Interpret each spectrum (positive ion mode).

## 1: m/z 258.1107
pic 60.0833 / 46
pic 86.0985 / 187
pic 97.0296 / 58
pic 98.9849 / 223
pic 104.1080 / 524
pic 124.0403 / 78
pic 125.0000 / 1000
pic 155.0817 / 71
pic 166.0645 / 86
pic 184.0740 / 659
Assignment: [M+H]+, C8H20NO6P, C(C[N+](C)(C)C)OP(=O)([O-])OCC(O)CO, Glycero-3-phosphocholine [level 2] Alternative with the same formula: LPE O-3:0 (CCCOCC(O)COP(=O)(O)OCCN). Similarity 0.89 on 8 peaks. Eluted at 17 s.
Annotated peaks: 98.9849 H4O4P+; 104.1080 C5H14NO+; 125.0000 C2H6O4P+; 184.0740 C5H15NO4P+ (loss of C3H6O2)

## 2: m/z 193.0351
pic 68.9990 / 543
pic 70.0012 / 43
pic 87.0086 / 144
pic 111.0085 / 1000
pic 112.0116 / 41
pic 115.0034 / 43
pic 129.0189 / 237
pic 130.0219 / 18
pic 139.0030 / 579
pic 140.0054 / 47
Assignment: Neutral formula C6H8O7 ([M+H]+); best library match Citric acid, SMILES O=C(O)CC(O)(CC(=O)O)C(=O)O. Compound class: Organic acids and derivatives / Carboxylic acids and derivatives. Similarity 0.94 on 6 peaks. Eluted at 19 s.
Annotated peaks: 87.0086 C3H3O3+; 111.0085 C5H3O3+ (loss of CH6O4); 115.0034 C4H3O4+ (loss of C2H6O3); 129.0189 C5H5O4+ (loss of CH2O2 + H2O)

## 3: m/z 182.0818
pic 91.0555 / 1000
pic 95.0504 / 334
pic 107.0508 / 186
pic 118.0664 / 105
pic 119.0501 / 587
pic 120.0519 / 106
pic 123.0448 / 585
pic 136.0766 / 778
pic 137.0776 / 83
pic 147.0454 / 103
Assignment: Level 2: Tyrosine | C9H11NO3 | [M+H]+ | c1(O)ccc(CC(N)C(=O)O)cc1 Alternative with the same formula: 3-Hydroxyphenylalanine (NC(Cc1cccc(O)c1)C(=O)O). Eluted at 21 s.
Annotated peaks: 91.0555 C7H7+ (loss of C2H5NO3); 95.0504 C6H7O+ (loss of C3H5NO2); 118.0664 C8H8N+ (loss of CH2O2 + H2O); 119.0501 C8H7O+ (loss of CH5NO2); 123.0448 C7H7O2+ (loss of C2H5NO); 136.0766 C8H10NO+ (loss of CH2O2); 147.0454 C9H7O2+ (loss of H2O + NH3)

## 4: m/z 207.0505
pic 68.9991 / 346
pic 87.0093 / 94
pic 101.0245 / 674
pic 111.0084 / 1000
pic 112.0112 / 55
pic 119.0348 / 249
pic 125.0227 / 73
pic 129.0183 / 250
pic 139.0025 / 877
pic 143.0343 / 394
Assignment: Ion C7H11O7+, likely [M+H]+ of C7H10O7; structure open. Class: Carboxylic acids and derivatives. (p = 1.00). Eluted at 28 s.
Chance of each structure for C7H10O7 [M+H]+: 2-hydroxy-2-(2-methoxy-2-oxoethyl)butanedioic acid, COC(=O)CC(O)(CC(=O)O)C(=O)O 0.37; 3-Hydroxy-3-(methoxycarbonyl)pentanedioic acid, COC(=O)C(O)(CC(=O)O)CC(=O)O 0.06; other 0.57
Annotated peaks: 101.0245 C4H5O3+; 111.0084 C5H3O3+ (loss of C2H8O4); 119.0348 C4H7O4+ (loss of C3H4O3); 129.0183 C5H5O4+ (loss of C2H6O3); 143.0343 C6H7O4+ (loss of CH2O2 + H2O)

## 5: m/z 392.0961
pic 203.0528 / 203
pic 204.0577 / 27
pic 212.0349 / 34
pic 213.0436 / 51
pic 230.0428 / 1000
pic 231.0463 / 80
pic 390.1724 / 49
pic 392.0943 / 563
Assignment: Ion C16H19NNaO9+, likely [M+Na]+ of C16H19NO9; structure open. (p = 0.98). Eluted at 34 s.
Chance of each structure for C16H19NO9 [M+Na]+: O=C(O)CC1(OC2OC(CO)C(O)C(O)C2O)C(=O)Nc2ccccc21 0.16; other 0.84
Annotated peaks: 203.0528 C6H12NaO6+; 230.0428 C10H9NNaO4+; 392.0943 precursor

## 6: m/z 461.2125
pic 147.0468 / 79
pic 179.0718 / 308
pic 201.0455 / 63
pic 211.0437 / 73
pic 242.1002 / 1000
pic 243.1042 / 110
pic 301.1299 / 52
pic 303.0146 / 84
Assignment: Composition C18H34N2NaO10+; not identified further. (p = 0.97). Eluted at 38 s.
Annotated peaks: 179.0718 C10H11O3+; 242.1002 C9H17NNaO5+; 301.1299 C14H21O7+

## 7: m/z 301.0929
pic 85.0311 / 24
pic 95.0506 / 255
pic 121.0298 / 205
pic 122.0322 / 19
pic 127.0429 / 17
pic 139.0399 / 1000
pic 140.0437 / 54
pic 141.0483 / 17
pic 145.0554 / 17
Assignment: Ion C13H17O8+, likely [M+H]+ of C13H16O8; structure open. Class: Organooxygen compounds. (p = 0.98). Eluted at 44 s.
Chance of each structure for C13H16O8 [M+H]+: Benzoic acid + 1O, O-Hex, O=C(O)c1ccc(OC2OC(CO)C(O)C(O)C2O)cc1 0.10; 1-(4-Hydroxybenzoyl)glucose, O=C(OC1OC(CO)C(O)C(O)C1O)c1ccc(O)cc1 0.09; other 0.81
Annotated peaks: 121.0298 C7H5O2+; 139.0399 C7H7O3+

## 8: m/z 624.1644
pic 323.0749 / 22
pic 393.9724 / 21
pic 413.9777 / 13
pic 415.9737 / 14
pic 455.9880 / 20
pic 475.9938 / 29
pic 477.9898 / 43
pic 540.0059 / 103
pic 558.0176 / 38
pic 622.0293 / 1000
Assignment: Not annotated. Eluted at 46 s.

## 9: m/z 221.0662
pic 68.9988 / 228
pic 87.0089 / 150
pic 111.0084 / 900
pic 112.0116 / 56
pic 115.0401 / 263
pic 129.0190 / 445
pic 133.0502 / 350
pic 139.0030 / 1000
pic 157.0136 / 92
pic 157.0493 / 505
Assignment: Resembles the [M+H]+ spectrum of Citric acid (O=C(O)CC(O)(CC(=O)O)C(=O)O, m/z 193.0343); the precursor differs by +C2H4. Likely C8H12O7, observed as [M+H]+. Treat the relationship as a lead only. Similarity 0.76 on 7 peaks. Eluted at 50 s.
Annotated peaks: 87.0089 C3H3O3+; 111.0084 C5H3O3+; 115.0401 C5H7O3+; 129.0190 C5H5O4+ (loss of C3H8O3); 157.0136 C6H5O5+ (loss of C2H8O2); 157.0493 C7H9O4+ (loss of CH2O2 + H2O)

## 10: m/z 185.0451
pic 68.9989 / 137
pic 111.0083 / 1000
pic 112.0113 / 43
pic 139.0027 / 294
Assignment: Composition C8H9O5+; not identified further. (p = 1.00). Eluted at 51 s.
Annotated peaks: 111.0083 C5H3O3+ (loss of C3H6O2)

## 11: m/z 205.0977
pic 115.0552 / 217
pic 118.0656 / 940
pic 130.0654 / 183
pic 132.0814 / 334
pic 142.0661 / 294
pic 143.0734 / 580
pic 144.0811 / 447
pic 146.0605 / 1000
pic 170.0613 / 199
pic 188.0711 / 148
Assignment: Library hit: Tryptophan; C11H12N2O2; [M+H]+; c1ccc2c(CC(N)C(=O)O)c[nH]c2c1. (Organoheterocyclic compounds > Indoles and derivatives). Eluted at 56 s.
Annotated peaks: 115.0552 C9H7+ (loss of C2H6N2O2); 118.0656 C8H8N+ (piece *c1c[nH]c2ccccc12); 130.0654 C9H8N+ indolylmethyl (quinolinium); 132.0814 C9H10N+ (piece *Cc1c[nH]c2ccccc12); 142.0661 C10H8N+ (loss of CH5NO2); 143.0734 C10H9N+•; 144.0811 C10H10N+ (loss of CH3NO2); 146.0605 C9H8NO+ (loss of C2H5NO); 170.0613 C11H8NO+ (loss of H2O + NH3); 188.0711 C11H10NO2+ (loss of NH3)

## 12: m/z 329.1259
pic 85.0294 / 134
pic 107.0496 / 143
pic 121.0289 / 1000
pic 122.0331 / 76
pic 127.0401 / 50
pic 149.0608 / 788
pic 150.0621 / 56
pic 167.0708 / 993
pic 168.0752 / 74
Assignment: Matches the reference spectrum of 1-(4-hydroxyphenyl)-3-[(2R,3R,4S,5S,6R)-3,4,5-trihydroxy-6-(hydroxymethyl)oxan-2-yl]oxypropan-1-one. Formula C15H20O8, ion [M+H]+, structure O=C(CCOC1OC(CO)C(O)C(O)C1O)c1ccc(O)cc1. Isomers are not excluded. Class: Lipids and lipid-like molecules / Fatty Acyls. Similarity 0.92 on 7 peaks. Eluted at 87 s.
Annotated peaks: 85.0294 C4H5O2+; 121.0289 C7H5O2+; 149.0608 C9H9O2+; 167.0708 C9H11O3+

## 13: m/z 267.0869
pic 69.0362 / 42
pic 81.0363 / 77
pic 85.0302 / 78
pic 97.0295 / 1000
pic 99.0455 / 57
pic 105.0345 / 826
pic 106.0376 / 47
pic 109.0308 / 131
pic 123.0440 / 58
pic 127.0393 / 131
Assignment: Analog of 4,6-O-Benzylidene-D-glucopyranose (OC1OC2COC(c3ccccc3)OC2C(O)C1O); mass difference -2.0157, -H2. Likely C13H14O6, observed as [M+H]+. The formula is firmer than the structure. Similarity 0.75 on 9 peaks. Eluted at 95 s.
Annotated peaks: 97.0295 C5H5O2+; 105.0345 C7H5O+; 127.0393 C6H7O3+

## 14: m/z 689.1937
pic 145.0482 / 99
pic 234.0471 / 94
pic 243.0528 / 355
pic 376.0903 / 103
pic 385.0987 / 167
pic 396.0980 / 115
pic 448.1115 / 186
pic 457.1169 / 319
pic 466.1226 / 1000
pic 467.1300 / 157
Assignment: Unassigned. Eluted at 97 s.

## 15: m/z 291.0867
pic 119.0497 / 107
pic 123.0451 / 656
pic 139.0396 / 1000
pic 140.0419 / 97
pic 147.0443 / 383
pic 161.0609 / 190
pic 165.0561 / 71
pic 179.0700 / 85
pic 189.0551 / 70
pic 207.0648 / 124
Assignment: epicatechin, C15H14O6, [M+H]+, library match (level 2). SMILES Oc1cc(O)c2c(c1)OC(c1ccc(O)c(O)c1)C(O)C2 Could also be 3`,4,4`,5,7-Pentahydroxyflavan (Oc1cc(O)c2c(c1)OC(c1ccc(O)c(O)c1)CC2O). Eluted at 101 s.
Annotated peaks: 119.0497 C8H7O+; 123.0451 C7H7O2+; 139.0396 C7H7O3+; 147.0443 C9H7O2+; 161.0609 C10H9O2+; 165.0561 C9H9O3+; 179.0700 C10H11O3+; 189.0551 C11H9O3+

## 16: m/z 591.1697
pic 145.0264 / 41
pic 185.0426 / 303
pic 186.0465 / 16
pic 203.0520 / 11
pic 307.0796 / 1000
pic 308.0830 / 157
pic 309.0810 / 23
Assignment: Composition C26H32NaO14+; not identified further. (p = 0.96). Eluted at 129 s.
Annotated peaks: 145.0264 C7H6NaO2+; 185.0426 C6H10NaO5+; 307.0796 C13H16NaO7+

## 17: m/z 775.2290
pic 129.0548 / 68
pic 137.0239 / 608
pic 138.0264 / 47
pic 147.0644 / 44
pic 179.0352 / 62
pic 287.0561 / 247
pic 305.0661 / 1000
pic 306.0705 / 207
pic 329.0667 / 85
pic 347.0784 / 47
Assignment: Ion C33H43O21+, likely [M+H]+ of C33H42O21; structure open. Class: Flavonoids. (p = 0.98). Eluted at 180 s.
Annotated peaks: 129.0548 C6H9O3+; 137.0239 C7H5O3+; 179.0352 C9H7O4+; 287.0561 C15H11O6+; 305.0661 C15H13O7+; 329.0667 C17H13O7+; 347.0784 C17H15O8+

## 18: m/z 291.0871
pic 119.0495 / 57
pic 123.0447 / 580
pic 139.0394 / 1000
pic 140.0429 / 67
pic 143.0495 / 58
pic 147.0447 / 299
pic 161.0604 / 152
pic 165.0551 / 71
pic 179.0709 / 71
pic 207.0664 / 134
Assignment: Neutral formula C15H14O6 ([M+H]+); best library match epicatechin, SMILES c1(C2Oc3cc(O)cc(O)c3CC2O)ccc(O)c(O)c1. The isomer 3`,4,4`,5,7-Pentahydroxyflavan (Oc1cc(O)c2c(c1)OC(c1ccc(O)c(O)c1)CC2O) fits about as well. Eluted at 183 s.
Annotated peaks: 119.0495 C8H7O+; 123.0447 C7H7O2+; 139.0394 C7H7O3+; 143.0495 C10H7O+; 147.0447 C9H7O2+; 161.0604 C10H9O2+; 165.0551 C9H9O3+; 179.0709 C10H11O3+; 207.0664 C11H11O4+ (loss of C4H4O2)

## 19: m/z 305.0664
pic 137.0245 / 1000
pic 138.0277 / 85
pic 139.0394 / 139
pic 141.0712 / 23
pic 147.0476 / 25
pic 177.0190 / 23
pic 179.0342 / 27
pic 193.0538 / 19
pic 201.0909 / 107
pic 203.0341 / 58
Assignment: Composition C15H13O7+; not identified further. (p = 1.00) Co-elutes with scan 17, which gives this ion as a fragment: possibly formed in the source. Eluted at 183 s.
Annotated peaks: 137.0245 C7H5O3+; 139.0394 C7H7O3+; 203.0341 C11H7O4+

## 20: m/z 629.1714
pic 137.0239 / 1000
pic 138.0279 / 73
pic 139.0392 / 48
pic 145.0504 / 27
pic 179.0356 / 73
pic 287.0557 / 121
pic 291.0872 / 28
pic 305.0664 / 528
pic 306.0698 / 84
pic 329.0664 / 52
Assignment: Composition C27H33O17+; not identified further. (p = 1.00). Eluted at 184 s.
Annotated peaks: 137.0239 C7H5O3+; 139.0392 C7H7O3+; 179.0356 C9H7O4+; 287.0557 C15H11O6+; 305.0664 C15H13O7+; 329.0664 C17H13O7+

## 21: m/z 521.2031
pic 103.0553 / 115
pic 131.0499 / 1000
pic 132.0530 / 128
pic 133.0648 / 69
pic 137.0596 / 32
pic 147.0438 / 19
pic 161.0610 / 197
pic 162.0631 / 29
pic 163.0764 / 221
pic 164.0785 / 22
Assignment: Composition C26H33O11+; not identified further. (p = 1.00). Eluted at 198 s.
Annotated peaks: 103.0553 C8H7+; 131.0499 C9H7O+; 133.0648 C9H9O+; 161.0610 C10H9O2+; 163.0764 C10H11O2+

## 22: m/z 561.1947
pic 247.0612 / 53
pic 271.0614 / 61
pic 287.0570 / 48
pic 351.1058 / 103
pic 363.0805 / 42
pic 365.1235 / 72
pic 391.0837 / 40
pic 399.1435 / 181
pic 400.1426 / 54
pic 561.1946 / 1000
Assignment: Composition C26H34NaO12+; not identified further. (p = 0.96). Eluted at 200 s.
Annotated peaks: 247.0612 C13H11O5+; 271.0614 C15H11O5+; 287.0570 C15H11O6+; 351.1058 C15H20NaO8+; 399.1435 C20H24NaO7+; 561.1946 precursor

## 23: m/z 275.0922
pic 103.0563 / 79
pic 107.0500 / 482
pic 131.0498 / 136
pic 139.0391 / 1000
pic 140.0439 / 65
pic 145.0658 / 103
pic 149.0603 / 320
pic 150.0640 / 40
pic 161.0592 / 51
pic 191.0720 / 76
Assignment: Putatively Afzelechin (C15H14O5, [M+H]+): Oc1ccc(C2Oc3cc(O)cc(O)c3CC2O)cc1. Eluted at 206 s.
Annotated peaks: 107.0500 C7H7O+ hydroxybenzyl; 139.0391 C7H7O3+; 145.0658 C10H9O+; 149.0603 C9H9O2+; 191.0720 C11H11O3+ (loss of C4H4O2)

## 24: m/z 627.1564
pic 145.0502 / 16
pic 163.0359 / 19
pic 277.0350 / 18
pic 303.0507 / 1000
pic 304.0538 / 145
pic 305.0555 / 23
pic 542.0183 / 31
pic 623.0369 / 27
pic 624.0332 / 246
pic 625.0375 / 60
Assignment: Composition C27H31O17+; not identified further. Class: Flavonoids. (p = 0.99). Eluted at 209 s.
Chance of each structure: Delphinidin 3,5-diglucoside, OCC1OC(Oc2cc3c(OC4OC(CO)C(O)C(O)C4O)cc(O)cc3[o+]c2-c2cc(O)c(O)c(O)c2)C(O)C(O)C1O as [M]+ 0.18; q-Gal-glu, O=c1c(OC2OC(CO)C(O)C(O)C2O)c(-c2ccc(O)c(O)c2)oc2cc(OC3OC(CO)C(O)C(O)C3O)cc(O)c12 as [M+H]+ 0.08; other 0.74
Annotated peaks: 303.0507 C15H11O7+

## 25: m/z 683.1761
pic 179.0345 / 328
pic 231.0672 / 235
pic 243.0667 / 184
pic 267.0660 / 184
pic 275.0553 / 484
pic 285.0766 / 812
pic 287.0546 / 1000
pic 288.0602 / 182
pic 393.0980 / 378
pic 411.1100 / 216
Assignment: Ion C37H31O13+, likely [M+H]+ of C37H30O13; structure open. Class: Flavonoids. (p = 0.93). Eluted at 216 s.
Chance of each structure for C37H30O13 [M+H]+: O=C(OC1Cc2c(O)cc(O)c(C3c4c(O)cc(O)cc4OC(c4ccc(O)cc4)C3O)c2OC1c1ccc(O)c(O)c1)c1ccc(O)cc1 (in silico) 0.17; other 0.83
Annotated peaks: 179.0345 C9H7O4+; 231.0672 C13H11O4+; 243.0667 C14H11O4+; 267.0660 C16H11O4+; 275.0553 C14H11O6+; 285.0766 C16H13O5+; 287.0546 C15H11O6+; 393.0980 C22H17O7+; 411.1100 C22H19O8+

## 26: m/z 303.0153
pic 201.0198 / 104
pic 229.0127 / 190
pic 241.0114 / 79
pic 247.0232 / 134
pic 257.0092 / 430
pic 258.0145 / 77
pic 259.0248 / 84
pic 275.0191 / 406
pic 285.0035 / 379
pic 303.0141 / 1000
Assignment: C14H6O8, seen as [M+H]+. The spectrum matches Ellagic acid, O=c1oc2c(O)c(O)cc3c(=O)oc4c(O)c(O)cc1c4c23 (MSI level 2). Regioisomers cannot be ruled out by MS2. (Phenylpropanoids and polyketides / Tannins). Eluted at 223 s.
Annotated peaks: 259.0248 C13H7O6+ (loss of CO2); 275.0191 C13H7O7+ (loss of CO); 303.0141 precursor

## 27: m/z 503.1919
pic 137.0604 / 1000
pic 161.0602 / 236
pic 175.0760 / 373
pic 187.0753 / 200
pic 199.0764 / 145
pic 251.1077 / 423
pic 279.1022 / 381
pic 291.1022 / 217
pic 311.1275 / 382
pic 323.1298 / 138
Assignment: Dehydrodiconiferyl alcohol 4-O-beta-D-glucopyranoside, C26H32O11, [M+H-H2O]+, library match (level 2). SMILES COc1cc(C2Oc3c(OC)cc(C=CCO)cc3C2CO)ccc1OC1OC(CO)C(O)C(O)C1O Regioisomers cannot be ruled out by MS2. Eluted at 226 s.
Annotated peaks: 137.0604 C8H9O2+; 161.0602 C10H9O2+; 175.0760 C11H11O2+; 187.0753 C12H11O2+; 199.0764 C13H11O2+; 251.1077 C17H15O2+; 279.1022 C18H15O3+; 291.1022 C19H15O3+; 311.1275 C19H19O4+; 323.1298 C20H19O4+

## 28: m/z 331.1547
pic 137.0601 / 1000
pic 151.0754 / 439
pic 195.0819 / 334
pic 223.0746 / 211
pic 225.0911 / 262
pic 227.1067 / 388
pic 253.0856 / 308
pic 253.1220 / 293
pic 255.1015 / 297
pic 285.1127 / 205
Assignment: Composition C19H23O5+; not identified further. (p = 1.00). Eluted at 227 s.
Annotated peaks: 137.0601 C8H9O2+; 151.0754 C9H11O2+; 195.0819 C14H11O+; 225.0911 C15H13O2+; 227.1067 C15H15O2+; 253.0856 C16H13O3+ (loss of C3H10O2); 253.1220 C17H17O2+ (loss of C2H6O3); 255.1015 C16H15O3+ (loss of C3H8O2); 285.1127 C17H17O4+ (loss of C2H6O)

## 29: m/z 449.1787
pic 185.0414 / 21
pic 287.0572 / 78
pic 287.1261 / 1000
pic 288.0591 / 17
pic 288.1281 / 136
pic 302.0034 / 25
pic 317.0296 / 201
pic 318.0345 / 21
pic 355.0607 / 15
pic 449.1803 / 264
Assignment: Ion C21H30NaO9+, likely [M+Na]+ of C21H30O9; structure open. (p = 0.91). Eluted at 229 s.
Annotated peaks: 287.1261 C15H20NaO4+; 449.1803 precursor

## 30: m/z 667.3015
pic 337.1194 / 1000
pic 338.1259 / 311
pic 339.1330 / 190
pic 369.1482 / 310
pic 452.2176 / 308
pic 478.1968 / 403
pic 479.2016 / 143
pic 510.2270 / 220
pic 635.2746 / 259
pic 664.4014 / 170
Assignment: Ion C34H43N4O10+, likely [M+H]+ of C34H42N4O10; structure open. Class: Tetrapyrroles and derivatives. (p = 0.93). Eluted at 240 s.
Chance of each structure for C34H42N4O10 [M+H]+: COC(=O)C1C(=O)c2c([nH]c(CC3NC(=O)C(C)=C3CCO)c2C)C1c1[nH]c(CC2NC(=O)C(C(O)CO)=C2C)c(C)c1CCC(=O)O (in silico) 0.16; other 0.84
Annotated peaks: 337.1194 C19H17N2O4+; 338.1259 C16H20NO7+; 635.2746 C33H39N4O9+ (loss of CH4O)

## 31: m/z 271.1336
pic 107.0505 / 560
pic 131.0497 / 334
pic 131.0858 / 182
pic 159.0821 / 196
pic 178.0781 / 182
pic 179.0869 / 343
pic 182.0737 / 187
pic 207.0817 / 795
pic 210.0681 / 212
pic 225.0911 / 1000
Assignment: Composition C17H19O3+; not identified further. (p = 1.00). Eluted at 241 s.
Annotated peaks: 107.0505 C7H7O+; 131.0497 C9H7O+; 131.0858 C10H11+; 159.0821 C11H11O+; 178.0781 C14H10+•; 179.0869 C14H11+ (loss of C3H8O3); 182.0737 C13H10O+•; 207.0817 C15H11O+ (loss of C2H8O2); 210.0681 C14H10O2+•; 225.0911 C15H13O2+ (loss of C2H6O)

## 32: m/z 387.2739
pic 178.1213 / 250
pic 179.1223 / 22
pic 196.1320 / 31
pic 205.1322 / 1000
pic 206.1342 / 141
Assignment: Composition C20H36N4NaO2+; not identified further. (p = 0.98). Eluted at 246 s.
Annotated peaks: 178.1213 C9H17NNaO+; 205.1322 C10H18N2NaO+

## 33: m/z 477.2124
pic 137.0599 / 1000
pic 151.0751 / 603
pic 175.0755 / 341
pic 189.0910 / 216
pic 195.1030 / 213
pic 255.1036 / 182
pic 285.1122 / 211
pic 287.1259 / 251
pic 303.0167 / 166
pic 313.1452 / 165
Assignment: Ion C25H33O9+, likely [M+H]+ of C25H32O9; structure open. (p = 0.91). Eluted at 247 s.
Annotated peaks: 137.0599 C8H9O2+; 151.0751 C9H11O2+; 175.0755 C11H11O2+; 189.0910 C12H13O2+; 195.1030 C11H15O3+; 255.1036 C16H15O3+; 285.1122 C17H17O4+; 313.1452 C19H21O4+

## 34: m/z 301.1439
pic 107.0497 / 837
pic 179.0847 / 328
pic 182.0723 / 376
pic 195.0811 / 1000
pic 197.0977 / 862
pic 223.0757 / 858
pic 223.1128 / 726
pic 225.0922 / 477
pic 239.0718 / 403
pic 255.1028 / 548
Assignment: Composition C18H21O4+; not identified further. (p = 0.99). Eluted at 257 s.
Annotated peaks: 107.0497 C7H7O+; 182.0723 C13H10O+•; 195.0811 C14H11O+; 197.0977 C14H13O+; 223.0757 C15H11O2+ (loss of C3H10O2); 223.1128 C16H15O+ (loss of C2H6O3); 225.0922 C15H13O2+ (loss of C3H8O2); 239.0718 C15H11O3+ (loss of C3H10O); 255.1028 C16H15O3+ (loss of C2H6O)

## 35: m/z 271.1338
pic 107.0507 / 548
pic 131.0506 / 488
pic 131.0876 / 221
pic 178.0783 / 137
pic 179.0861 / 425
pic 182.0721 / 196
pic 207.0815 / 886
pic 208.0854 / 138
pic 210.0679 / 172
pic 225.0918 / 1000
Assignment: Ion C17H19O3+, likely [M+H]+ of C17H18O3; structure open. (p = 0.99). Eluted at 264 s.
Annotated peaks: 131.0506 C9H7O+; 178.0783 C14H10+•; 179.0861 C14H11+ (loss of C3H8O3); 207.0815 C15H11O+ (loss of C2H8O2); 210.0679 C14H10O2+•; 225.0918 C15H13O2+ (loss of C2H6O)

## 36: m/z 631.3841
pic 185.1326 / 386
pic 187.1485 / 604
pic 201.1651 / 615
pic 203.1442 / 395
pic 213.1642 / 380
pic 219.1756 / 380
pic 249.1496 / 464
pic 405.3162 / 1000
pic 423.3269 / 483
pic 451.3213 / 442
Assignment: Composition C36H55O9+; not identified further. (p = 0.97). Eluted at 264 s.
Annotated peaks: 185.1326 C14H17+; 187.1485 C14H19+; 201.1651 C15H21+; 203.1442 C14H19O+; 213.1642 C16H21+; 219.1756 C15H23O+; 249.1496 C15H21O3+; 405.3162 C29H41O+; 423.3269 C29H43O2+; 451.3213 C30H43O3+

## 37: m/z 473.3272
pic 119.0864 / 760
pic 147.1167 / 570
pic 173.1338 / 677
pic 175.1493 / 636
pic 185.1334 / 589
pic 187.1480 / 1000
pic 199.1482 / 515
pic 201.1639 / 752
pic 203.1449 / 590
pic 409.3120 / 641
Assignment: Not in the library, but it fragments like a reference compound (C=C(C)C1CCC2(C(=O)O)CCC3(C)C(CCC4C5(C)CCC(=O)C(C)(C)C5C(O)CC43C)C12) offset by +1.9793 = +O -CH2. That gives C29H44O5 ([M+H]+). The link is tentative. Eluted at 265 s.
Annotated peaks: 119.0864 C9H11+; 147.1167 C11H15+; 173.1338 C13H17+; 175.1493 C13H19+; 185.1334 C14H17+; 187.1480 C14H19+; 199.1482 C15H19+; 201.1639 C15H21+; 203.1449 C14H19O+; 409.3120 C28H41O2+ (loss of CH2O2 + H2O)

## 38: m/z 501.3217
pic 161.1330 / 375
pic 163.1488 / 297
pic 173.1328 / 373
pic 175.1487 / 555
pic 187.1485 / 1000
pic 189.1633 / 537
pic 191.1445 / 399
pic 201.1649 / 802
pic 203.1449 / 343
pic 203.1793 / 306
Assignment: Ion C30H45O6+, likely [M+H]+ of C30H44O6; structure open. (p = 0.86). Eluted at 266 s.
Annotated peaks: 161.1330 C12H17+; 163.1488 C12H19+; 173.1328 C13H17+; 175.1487 C13H19+; 187.1485 C14H19+; 191.1445 C13H19O+; 201.1649 C15H21+; 203.1449 C14H19O+; 203.1793 C15H23+

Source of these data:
Source given for the study: food metagenome
Instrument: maXis
Sample: method: dilution 1x; material: Raspberries
Project: GFOP - subsets - Qemistree
